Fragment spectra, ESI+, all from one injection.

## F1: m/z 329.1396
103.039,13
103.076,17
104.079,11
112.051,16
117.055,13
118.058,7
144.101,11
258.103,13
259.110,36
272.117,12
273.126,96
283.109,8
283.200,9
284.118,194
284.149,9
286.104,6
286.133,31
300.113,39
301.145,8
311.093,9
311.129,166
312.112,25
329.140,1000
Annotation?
Likely formula C20H16N4O ([M+H]+, ion C20H17N4O+). Confidence 0.91. Observed at 3.8 min.
Structure candidates for C20H16N4O [M+H]+, most likely first: O=C1NCCCc2[nH]c3c(ccc4cnc(-c5cccnc5)cc43)c21: 6% | O=C1NCCc2c(-c3[nH]c4cccc5c4c3CN5)[nH]c3cccc1c23 (in silico): 5% | Cn1ncc2c1CCc1c-2c2c(c3c1[nH]c1ccccc13)CNC2=O: 4% | something else: 85%
Annotated peaks: 112.051 = C4H6N3O+ | 258.103 = C17H12N3+ (loss of C3H5NO) | 259.110 = C17H13N3+• | 273.126 = C18H15N3+• | 284.118 = C19H14N3+ (loss of CH3NO) | 300.113 = C19H14N3O+ (loss of CH3N) | 301.145 = C19H17N4+ (loss of CO) | 311.129 = C20H15N4+ (loss of H2O) | 329.140 = precursor

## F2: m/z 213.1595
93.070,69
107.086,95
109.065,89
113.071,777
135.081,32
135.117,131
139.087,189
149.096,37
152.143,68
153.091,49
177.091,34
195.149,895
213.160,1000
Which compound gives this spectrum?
Likely formula C11H20N2O2 ([M+H]+, ion C11H21N2O2+). Confidence 0.96. Observed at 3.8 min.
Structure candidates for C11H20N2O2 [M+H]+, most likely first: 4-methyl-5-(6-oxoheptyl)imidazolidin-2-one, CC(=O)CCCCCC1NC(=O)NC1C: 33% | something else: 67%
Annotated peaks: 93.070 = C7H9+ | 107.086 = C8H11+ | 109.065 = C7H9O+ | 113.071 = C5H9N2O+ | 135.117 = C10H15+ (loss of CH6N2O2) | 139.087 = C7H11N2O+ (loss of C4H10O) | 149.096 = C10H13O+ (loss of CH8N2O) | 152.143 = C10H18N+ (loss of CH3NO2) | 153.091 = C9H13O2+ (loss of C2H8N2) | 195.149 = C11H19N2O+ (loss of H2O) | 213.160 = precursor

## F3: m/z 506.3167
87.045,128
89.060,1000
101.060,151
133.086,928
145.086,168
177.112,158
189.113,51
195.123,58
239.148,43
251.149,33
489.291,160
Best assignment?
Likely formula C21H44O12 ([M+NH4]+, ion C21H48NO12+). Confidence 0.99. Observed at 3.8 min.
Structure candidates for C21H44O12 [M+NH4]+, most likely first: OCCOCCOCCOCCOCCOCC(O)COCCOCCOCCOCCO (in silico): 6% | OCCOCCOCCOCCOCCOCCOCC(O)COCCOCCOCCO (in silico): 6% | something else: 88%
Annotated peaks: 87.045 = C4H7O2+ | 89.060 = C4H9O2+ | 101.060 = C5H9O2+ | 133.086 = C6H13O3+ | 145.086 = C7H13O3+ | 177.112 = C8H17O4+ | 189.113 = C9H17O4+ | 195.123 = C8H19O5+ | 489.291 = C21H45O12+ (loss of NH3)

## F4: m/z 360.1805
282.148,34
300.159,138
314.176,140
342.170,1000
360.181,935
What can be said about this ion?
Composition C20H26NO5+; not identified further. Confidence 1.00. Observed at 3.9 min.
Annotated peaks: 314.176 = C19H24NO3+ (loss of CH2O2) | 342.170 = C20H24NO4+ (loss of H2O) | 360.181 = precursor

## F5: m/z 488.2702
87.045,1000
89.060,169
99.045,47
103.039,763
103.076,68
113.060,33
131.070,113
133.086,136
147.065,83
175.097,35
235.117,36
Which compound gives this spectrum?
Likely formula C20H38O12 ([M+NH4]+, ion C20H42NO12+). Likely class: Carboxylic acids and derivatives. Confidence 0.98. Observed at 3.9 min.
Structure candidates for C20H38O12 [M+NH4]+, most likely first: CC(=O)OCCOCCOCCOCCOCCOCCOCCOCCOCC(=O)O: 23% | COC(=O)CCOCCOCCOCCOCCOCCOCCOCCOCC(=O)O: 13% | O=CCOCCOCCOCCOCCOCCOCCOCCOCCOCC(=O)O (in silico): 5% | something else: 59%
Annotated peaks: 87.045 = C4H7O2+ | 89.060 = C4H9O2+ | 99.045 = C5H7O2+ | 103.039 = C4H7O3+ | 103.076 = C5H11O2+ | 131.070 = C6H11O3+ | 133.086 = C6H13O3+ | 147.065 = C6H11O4+

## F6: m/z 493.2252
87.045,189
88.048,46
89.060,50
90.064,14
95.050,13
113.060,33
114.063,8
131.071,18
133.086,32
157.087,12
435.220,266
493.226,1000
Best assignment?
Likely formula C20H38O12 ([M+Na]+, ion C20H38NaO12+). This ion alone may not settle the call. Confidence 0.91. Observed at 3.9 min.
Annotated peaks: 87.045 = C4H7O2+ | 89.060 = C4H9O2+ | 95.050 = C6H7O+ | 113.060 = C6H9O2+ | 131.071 = C6H11O3+ | 133.086 = C6H13O3+ | 157.087 = C8H13O3+ | 435.220 = C18H36NaO10+ (loss of C2H2O2) | 493.226 = precursor

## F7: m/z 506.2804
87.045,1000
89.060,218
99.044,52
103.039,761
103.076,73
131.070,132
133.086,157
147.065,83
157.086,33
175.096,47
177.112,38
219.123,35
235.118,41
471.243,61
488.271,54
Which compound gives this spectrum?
Composition C20H44NO13+; not identified further. This ion alone may not settle the call. Confidence 0.97. Observed at 3.9 min.
Annotated peaks: 87.045 = C4H7O2+ | 89.060 = C4H9O2+ | 99.044 = C5H7O2+ | 103.039 = C4H7O3+ | 103.076 = C5H11O2+ | 131.070 = C6H11O3+ | 133.086 = C6H13O3+ | 147.065 = C6H11O4+ | 175.096 = C8H15O4+ | 235.118 = C10H19O6+ | 488.271 = C20H42NO12+ (loss of H2O)

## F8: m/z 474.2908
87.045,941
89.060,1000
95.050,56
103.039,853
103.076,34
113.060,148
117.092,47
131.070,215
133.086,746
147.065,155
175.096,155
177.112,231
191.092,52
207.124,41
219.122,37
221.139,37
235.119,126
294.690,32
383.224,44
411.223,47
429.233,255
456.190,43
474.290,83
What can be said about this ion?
Likely formula C20H40O11 ([M+NH4]+, ion C20H44NO11+). Confidence 0.96. Observed at 3.9 min.
Structure candidates for C20H40O11 [M+NH4]+, most likely first: CCOC(=O)COCCOCCOCCOCCOCCOCCOCCOCCO (in silico): 19% | something else: 81%
Annotated peaks: 87.045 = C4H7O2+ | 89.060 = C4H9O2+ | 95.050 = C6H7O+ | 103.039 = C4H7O3+ | 113.060 = C6H9O2+ | 117.092 = C6H13O2+ | 131.070 = C6H11O3+ | 133.086 = C6H13O3+ | 147.065 = C6H11O4+ | 175.096 = C8H15O4+ | 177.112 = C8H17O4+ | 191.092 = C8H15O5+ | 207.124 = C9H19O5+ | 235.119 = C10H19O6+ | 411.223 = C18H35O10+ (loss of C2H9NO) | 429.233 = C18H37O11+ (loss of C2H7N) | 474.290 = precursor

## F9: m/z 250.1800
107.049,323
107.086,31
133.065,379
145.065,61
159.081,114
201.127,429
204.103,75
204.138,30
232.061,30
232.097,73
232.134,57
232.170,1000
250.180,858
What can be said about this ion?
Putatively N,O-Didesvenlafaxine (C15H23NO2, [M+H]+): CNCC(c1ccc(O)cc1)C1(O)CCCCC1. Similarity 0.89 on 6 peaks. Observed at 3.9 min.
Annotated peaks: 107.049 = C7H7O+ | 133.065 = C9H9O+ | 201.127 = C14H17O+ (loss of CH7NO) | 232.170 = C15H22NO+ (loss of H2O) | 250.180 = precursor

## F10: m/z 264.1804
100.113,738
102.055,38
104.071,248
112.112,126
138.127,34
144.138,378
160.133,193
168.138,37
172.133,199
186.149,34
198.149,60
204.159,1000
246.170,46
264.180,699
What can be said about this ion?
Composition C12H26NO5+; not identified further. Confidence 0.96. Observed at 4.0 min.
Annotated peaks: 100.113 = C6H14N+ | 104.071 = C4H10NO2+ | 112.112 = C7H14N+ | 144.138 = C8H18NO+ | 160.133 = C8H18NO2+ | 172.133 = C9H18NO2+ (loss of C3H8O3) | 198.149 = C11H20NO2+ (loss of CH6O3) | 204.159 = C10H22NO3+ (loss of C2H4O2) | 246.170 = C12H24NO4+ (loss of H2O) | 264.180 = precursor

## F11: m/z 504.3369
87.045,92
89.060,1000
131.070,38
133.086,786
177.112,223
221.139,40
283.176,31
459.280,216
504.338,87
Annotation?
Likely formula C22H46O11 ([M+NH4]+, ion C22H50NO11+). Confidence 0.94. Observed at 4.1 min.
Structure candidates for C22H46O11 [M+NH4]+, most likely first: CCOCCOCCOCCOCCOCCOCCOCCOCCOCCOCCO: 62% | OCCOCCOCCOCCOCCCCOCCOCCOCCOCCOCCO: 3% | something else: 35%
Annotated peaks: 87.045 = C4H7O2+ | 89.060 = C4H9O2+ | 133.086 = C6H13O3+ | 177.112 = C8H17O4+ | 459.280 = C20H43O11+ (loss of C2H7N) | 504.338 = precursor

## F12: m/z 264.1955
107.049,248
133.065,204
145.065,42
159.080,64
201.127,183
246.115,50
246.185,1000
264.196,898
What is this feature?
Level 3: C16H25NO2 | [M+H]+ | Desvenlafaxine or isomer | CN(C)CC(c1ccc(O)cc1)C1(O)CCCCC1. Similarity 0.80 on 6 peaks. Observed at 4.1 min.
Annotated peaks: 133.065 = C9H9O+ | 145.065 = C10H9O+ | 201.127 = C14H17O+ (loss of C2H9NO) | 246.185 = C16H24NO+ (loss of H2O) | 264.196 = precursor

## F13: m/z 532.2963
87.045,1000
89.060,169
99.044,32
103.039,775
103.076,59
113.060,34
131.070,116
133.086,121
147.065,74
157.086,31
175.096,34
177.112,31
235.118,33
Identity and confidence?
Likely formula C22H42O13 ([M+NH4]+, ion C22H46NO13+). Confidence 0.99. Observed at 4.1 min.
Structure candidates for C22H42O13 [M+NH4]+, most likely first: CC(=O)OCCOCCOCCOCCOCCOCCOCCOCCOCCOCC(=O)O: 43% | O=CCOCCOCCOCCOCCOCCOCCOCCOCCOCCOCC(=O)O: 11% | COC(=O)CCOCCOCCOCCOCCOCCOCCOCCOCCOCC(=O)O: 9% | something else: 37%
Annotated peaks: 87.045 = C4H7O2+ | 89.060 = C4H9O2+ | 103.039 = C4H7O3+ | 103.076 = C5H11O2+ | 131.070 = C6H11O3+ | 133.086 = C6H13O3+ | 147.065 = C6H11O4+

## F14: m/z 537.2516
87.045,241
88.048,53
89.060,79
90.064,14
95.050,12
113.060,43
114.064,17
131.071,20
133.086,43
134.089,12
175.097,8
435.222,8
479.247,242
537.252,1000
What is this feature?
Likely formula C22H42O13 ([M+Na]+, ion C22H42NaO13+). This ion alone may not settle the call. Confidence 0.92. Observed at 4.1 min.
Annotated peaks: 87.045 = C4H7O2+ | 89.060 = C4H9O2+ | 95.050 = C6H7O+ | 113.060 = C6H9O2+ | 131.071 = C6H11O3+ | 133.086 = C6H13O3+ | 479.247 = C20H40NaO11+ (loss of C2H2O2) | 537.252 = precursor

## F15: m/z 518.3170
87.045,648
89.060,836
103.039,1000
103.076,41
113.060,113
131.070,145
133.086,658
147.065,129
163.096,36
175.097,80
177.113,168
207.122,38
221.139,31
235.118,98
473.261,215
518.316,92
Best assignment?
Likely formula C22H44O12 ([M+NH4]+, ion C22H48NO12+). Confidence 0.93. Observed at 4.1 min.
Structure candidates for C22H44O12 [M+NH4]+, most likely first: CCOC(=O)COCCOCCOCCOCCOCCOCCOCCOCCOCCO (in silico): 20% | COC(=O)CCOCCOCCOCCOCCOCCOCCOCCOCCOCCO: 3% | something else: 77%
Annotated peaks: 87.045 = C4H7O2+ | 89.060 = C4H9O2+ | 103.039 = C4H7O3+ | 103.076 = C5H11O2+ | 113.060 = C6H9O2+ | 131.070 = C6H11O3+ | 133.086 = C6H13O3+ | 147.065 = C6H11O4+ | 175.097 = C8H15O4+ | 177.113 = C8H17O4+ | 235.118 = C10H19O6+ | 473.261 = C20H41O12+ (loss of C2H7N) | 518.316 = precursor

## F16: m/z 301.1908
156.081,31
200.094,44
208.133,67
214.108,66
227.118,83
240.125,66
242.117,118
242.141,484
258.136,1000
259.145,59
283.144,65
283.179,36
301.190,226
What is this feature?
Likely formula C18H24N2O2 ([M+H]+, ion C18H25N2O2+). Confidence 0.91. Observed at 4.2 min.
Annotated peaks: 208.133 = C12H18NO2+ (loss of C6H7N) | 227.118 = C14H15N2O+ (loss of C4H10O) | 242.117 = C15H16NO2+ (loss of C3H9N) | 242.141 = C15H18N2O+• | 258.136 = C15H18N2O2+• | 259.145 = C15H19N2O2+ (loss of C3H6) | 301.190 = precursor

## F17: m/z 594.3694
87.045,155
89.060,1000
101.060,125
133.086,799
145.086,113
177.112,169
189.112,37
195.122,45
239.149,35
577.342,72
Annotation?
Level 3: related to the [M+NH4]+ ion of dodecaethylene glycol, OCCOCCOCCOCCOCCOCCOCCOCCOCCOCCOCCOCCO, with +CH2O (+30.0106 Da). That gives C25H52O14 ([M+NH4]+). Treat the relationship as a lead only. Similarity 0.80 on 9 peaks. Observed at 4.2 min.
Annotated peaks: 87.045 = C4H7O2+ | 89.060 = C4H9O2+ | 133.086 = C6H13O3+ | 177.112 = C8H17O4+

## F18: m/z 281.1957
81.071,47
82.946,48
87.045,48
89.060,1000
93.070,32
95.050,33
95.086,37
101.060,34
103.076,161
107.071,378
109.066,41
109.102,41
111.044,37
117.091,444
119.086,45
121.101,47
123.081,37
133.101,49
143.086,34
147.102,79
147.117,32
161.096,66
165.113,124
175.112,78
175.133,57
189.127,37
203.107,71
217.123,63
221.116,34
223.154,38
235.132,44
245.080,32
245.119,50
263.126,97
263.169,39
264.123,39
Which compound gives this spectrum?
Likely formula C13H28O6 ([M+H]+, ion C13H29O6+). Confidence 0.93. Observed at 4.2 min.
Annotated peaks: 81.071 = C6H9+ | 87.045 = C4H7O2+ | 89.060 = C4H9O2+ | 103.076 = C5H11O2+ | 107.071 = C4H11O3+ | 109.066 = C7H9O+ | 109.102 = C8H13+ | 117.091 = C6H13O2+ | 119.086 = C9H11+ | 121.101 = C9H13+ | 133.101 = C10H13+ | 147.102 = C7H15O3+ | 165.113 = C7H17O4+ | 175.133 = C9H19O3+

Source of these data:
Source given for the study: environmental samples
Instrument: Q Exactive
Preparation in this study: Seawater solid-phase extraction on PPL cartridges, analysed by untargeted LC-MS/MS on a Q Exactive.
Extract: PPL solid-phase extraction
Material: coastal sea water DOM
Study: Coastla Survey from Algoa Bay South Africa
